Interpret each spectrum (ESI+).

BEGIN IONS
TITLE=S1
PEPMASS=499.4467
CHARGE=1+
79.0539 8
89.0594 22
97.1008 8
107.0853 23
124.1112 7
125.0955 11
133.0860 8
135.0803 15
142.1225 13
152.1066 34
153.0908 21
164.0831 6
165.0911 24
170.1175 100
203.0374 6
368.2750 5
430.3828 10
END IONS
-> Precursor ion composition C29H59N2O4+; no structure assigned. Observed at 1013 s.
Fragment ions: 170.1175 C9H16NO2+ | 165.0911 C10H13O2+ | 153.0908 C9H13O2+ | 152.1066 C9H14NO+ | 142.1225 C8H16NO+ | 135.0803 C9H11O+ | 125.0955 C8H13O+ | 124.1112 C8H14N+ | 107.0853 C8H11+ | 97.1008 C7H13+ | 79.0539 C6H7+

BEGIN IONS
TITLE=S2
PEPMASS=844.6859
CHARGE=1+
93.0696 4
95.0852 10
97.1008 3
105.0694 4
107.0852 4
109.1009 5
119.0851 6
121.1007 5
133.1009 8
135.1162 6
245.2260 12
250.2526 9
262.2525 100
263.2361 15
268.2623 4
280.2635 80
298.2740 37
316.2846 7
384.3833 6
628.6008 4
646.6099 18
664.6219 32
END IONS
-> Likely formula C48H93NO10 ([M+H]+, ion C48H94NO10+). Estimated probability 0.92. Observed at 1014 s.
Fragment ions: 664.6219 C42H82NO4+ | 646.6099 C42H80NO3+ | 384.3833 C24H50NO2+ | 316.2846 C18H38NO3+ | 298.2740 C18H36NO2+ | 280.2635 C18H34NO+ | 268.2623 C17H34NO+ | 263.2361 C18H31O+ | 262.2525 C18H32N+ | 250.2526 C17H32N+ | 245.2260 C18H29+ | 135.1162 C10H15+ | 133.1009 C10H13+ | 121.1007 C9H13+ | 119.0851 C9H11+ | 109.1009 C8H13+ | 107.0852 C8H11+ | 95.0852 C7H11+ | 93.0696 C7H9+

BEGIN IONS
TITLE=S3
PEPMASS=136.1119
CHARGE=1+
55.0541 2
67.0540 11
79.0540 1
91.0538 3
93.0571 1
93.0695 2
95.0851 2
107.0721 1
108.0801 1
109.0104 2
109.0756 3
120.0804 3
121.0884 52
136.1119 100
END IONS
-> Composition C9H14N+; not identified further. Estimated probability 1.00. Observed at 1014 s.
Fragment ions: 136.1119 C9H14N+ (precursor) | 121.0884 C8H11N+• | 120.0804 C8H10N+ (CH4 lost) | 93.0695 C7H9+ (C2H5N lost) | 91.0538 C7H7+ (C2H7N lost) | 67.0540 C5H7+ (C4H7N lost) | 55.0541 C4H7+ (C5H7N lost)

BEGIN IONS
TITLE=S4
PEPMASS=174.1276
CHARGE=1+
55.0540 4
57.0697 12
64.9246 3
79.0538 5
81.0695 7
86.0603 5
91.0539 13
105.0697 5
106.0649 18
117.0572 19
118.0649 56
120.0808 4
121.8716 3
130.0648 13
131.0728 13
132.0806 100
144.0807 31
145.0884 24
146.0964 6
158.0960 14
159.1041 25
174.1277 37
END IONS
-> [M+H]+, C12H15N, CC1=CC(C)(C)Nc2ccccc21, 2,2,4-Trimethyl-1,2-dihydroquinoline [level 2] Stereochemistry is not determined. Observed at 1015 s.
Fragment ions: 174.1277 C12H16N+ (precursor) | 159.1041 C11H13N+• | 158.0960 C11H12N+ (CH4 lost) | 146.0964 C10H12N+ (C2H4 lost) | 145.0884 C10H11N+• | 144.0807 C10H10N+ (C2H6 lost) | 132.0806 C9H10N+ (C3H6 lost) | 131.0728 C9H9N+• | 130.0648 C9H8N+ (C3H8 lost) | 120.0808 C8H10N+ (C4H6 lost) | 118.0649 C8H8N+ (C4H8 lost) | 117.0572 C8H7N+• | 106.0649 C7H8N+ (C5H8 lost) | 105.0697 C8H9+ (C4H7N lost) | 91.0539 C7H7+ (C5H9N lost) | 79.0538 C6H7+ (C6H9N lost) | 57.0697 C4H9+

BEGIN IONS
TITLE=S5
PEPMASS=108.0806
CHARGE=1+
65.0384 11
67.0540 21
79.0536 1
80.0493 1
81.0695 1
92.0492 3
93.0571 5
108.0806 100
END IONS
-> Composition C7H10N+; not identified further. Estimated probability 1.00. Observed at 1017 s.
Fragment ions: 108.0806 C7H10N+ (precursor) | 93.0571 C6H7N+• | 92.0492 C6H6N+ (CH4 lost) | 80.0493 C5H6N+ (C2H4 lost) | 79.0536 C6H7+ (CH3N lost) | 67.0540 C5H7+ (C2H3N lost) | 65.0384 C5H5+ (C2H5N lost)

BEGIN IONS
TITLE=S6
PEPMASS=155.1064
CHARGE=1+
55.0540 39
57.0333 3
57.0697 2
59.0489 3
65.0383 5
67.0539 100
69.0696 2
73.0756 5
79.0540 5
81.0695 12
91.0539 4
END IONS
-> Composition C9H15O2+; not identified further. Estimated probability 1.00. Observed at 1018 s.
Fragment ions: 91.0539 C7H7+ (C2H8O2 lost) | 81.0695 C6H9+ (C3H6O2 lost) | 79.0540 C6H7+ (C3H8O2 lost) | 67.0539 C5H7+ (C4H8O2 lost) | 65.0383 C5H5+ (C4H10O2 lost) | 55.0540 C4H7+

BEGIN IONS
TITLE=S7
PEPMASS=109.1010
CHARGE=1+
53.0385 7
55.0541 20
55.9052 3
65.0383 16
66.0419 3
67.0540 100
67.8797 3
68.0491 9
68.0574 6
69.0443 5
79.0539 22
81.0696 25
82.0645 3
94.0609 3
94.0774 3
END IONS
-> Composition C8H13+; not identified further. Estimated probability 1.00. Observed at 1019 s.
Fragment ions: 81.0696 C6H9+ (C2H4 lost) | 79.0539 C6H7+ (C2H6 lost) | 67.0540 C5H7+ (C3H6 lost) | 65.0383 C5H5+ (C3H8 lost) | 55.0541 C4H7+ (C4H6 lost) | 53.0385 C4H5+ (C4H8 lost)

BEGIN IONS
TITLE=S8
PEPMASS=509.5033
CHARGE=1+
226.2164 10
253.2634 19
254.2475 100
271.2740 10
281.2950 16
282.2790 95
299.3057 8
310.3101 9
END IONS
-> Likely formula C32H64N2O2 ([M+H]+, ion C32H65N2O2+). Estimated probability 0.94. Observed at 1020 s.
Structure candidates for C32H64N2O2 [M+H]+, most likely first: N-[2-(tetradecanoylamino)ethyl]hexadecanamide, CCCCCCCCCCCCCCCC(=O)NCCNC(=O)CCCCCCCCCCCCC (0.50) | none of these (0.50)
Fragment ions: 310.3101 C20H40NO+ | 299.3057 C18H39N2O+ | 282.2790 C18H36NO+ | 281.2950 C18H37N2+ | 271.2740 C16H35N2O+ | 254.2475 C16H32NO+ | 253.2634 C16H33N2+ | 226.2164 C14H28NO+

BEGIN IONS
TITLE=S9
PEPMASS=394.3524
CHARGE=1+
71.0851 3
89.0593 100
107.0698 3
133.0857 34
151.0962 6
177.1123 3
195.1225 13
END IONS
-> Likely formula C21H44O5 ([M+NH4]+, ion C21H48NO5+). Estimated probability 0.96. Observed at 1027 s.
Structure candidates for C21H44O5 [M+NH4]+, most likely first: 2-[2-[2-(2-tridecoxyethoxy)ethoxy]ethoxy]ethanol, CCCCCCCCCCCCCOCCOCCOCCOCCO (0.13) | 2-[2-[2-(2-tridecan-7-yloxyethoxy)ethoxy]ethoxy]ethanol, CCCCCCC(CCCCCC)OCCOCCOCCOCCO (0.06) | CCCCCCCCCCCC(C)OCCOCCOCCOCCO (in silico) (0.04) | none of these (0.77)
Fragment ions: 195.1225 C8H19O5+ | 151.0962 C6H15O4+

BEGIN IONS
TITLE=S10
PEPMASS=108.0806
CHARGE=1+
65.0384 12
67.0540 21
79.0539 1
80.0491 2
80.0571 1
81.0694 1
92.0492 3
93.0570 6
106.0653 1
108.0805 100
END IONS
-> Composition C7H10N+; not identified further. Estimated probability 1.00. Observed at 1027 s.
Fragment ions: 108.0805 C7H10N+ (precursor) | 93.0570 C6H7N+• | 92.0492 C6H6N+ (CH4 lost) | 80.0491 C5H6N+ (C2H4 lost) | 79.0539 C6H7+ (CH3N lost) | 67.0540 C5H7+ (C2H3N lost) | 65.0384 C5H5+ (C2H5N lost)

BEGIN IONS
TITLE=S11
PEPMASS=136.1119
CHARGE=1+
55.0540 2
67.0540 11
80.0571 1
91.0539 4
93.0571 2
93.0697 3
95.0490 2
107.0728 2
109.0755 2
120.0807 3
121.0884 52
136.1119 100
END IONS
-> Composition C9H14N+; not identified further. Estimated probability 1.00. Observed at 1028 s.
Fragment ions: 136.1119 C9H14N+ (precursor) | 121.0884 C8H11N+• | 120.0807 C8H10N+ (CH4 lost) | 93.0697 C7H9+ (C2H5N lost) | 91.0539 C7H7+ (C2H7N lost) | 67.0540 C5H7+ (C4H7N lost) | 55.0540 C4H7+ (C5H7N lost)

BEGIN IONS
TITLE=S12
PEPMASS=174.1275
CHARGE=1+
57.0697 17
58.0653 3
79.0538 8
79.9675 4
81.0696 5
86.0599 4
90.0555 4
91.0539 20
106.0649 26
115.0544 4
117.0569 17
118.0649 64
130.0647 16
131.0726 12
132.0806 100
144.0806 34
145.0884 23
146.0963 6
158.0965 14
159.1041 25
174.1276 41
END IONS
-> C12H15N, seen as [M+H]+. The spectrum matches 2,2,4-Trimethyl-1,2-dihydroquinoline, c1ccc2c(c1)NC(C)(C)C=C2C (MSI level 2). Observed at 1029 s.
Fragment ions: 174.1276 C12H16N+ (precursor) | 159.1041 C11H13N+• | 158.0965 C11H12N+ (CH4 lost) | 146.0963 C10H12N+ (C2H4 lost) | 145.0884 C10H11N+• | 144.0806 C10H10N+ (C2H6 lost) | 132.0806 C9H10N+ (C3H6 lost) | 131.0726 C9H9N+• | 130.0647 C9H8N+ (C3H8 lost) | 118.0649 C8H8N+ (C4H8 lost) | 117.0569 C8H7N+• | 115.0544 C9H7+ (C3H9N lost) | 106.0649 C7H8N+ (C5H8 lost) | 91.0539 C7H7+ (C5H9N lost) | 79.0538 C6H7+ (C6H9N lost) | 57.0697 C4H9+

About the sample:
Source: Piper
MS platform: Orbitrap ID-X
Preparation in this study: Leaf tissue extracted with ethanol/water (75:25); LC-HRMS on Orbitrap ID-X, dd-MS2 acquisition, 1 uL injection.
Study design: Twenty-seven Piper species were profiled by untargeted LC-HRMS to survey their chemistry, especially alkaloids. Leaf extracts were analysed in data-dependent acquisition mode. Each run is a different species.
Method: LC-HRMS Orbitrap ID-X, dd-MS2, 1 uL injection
Material: leaf
Extract: ethanol/water 75:25
Study: Piper Plants LC-HRMS Screening
MassIVE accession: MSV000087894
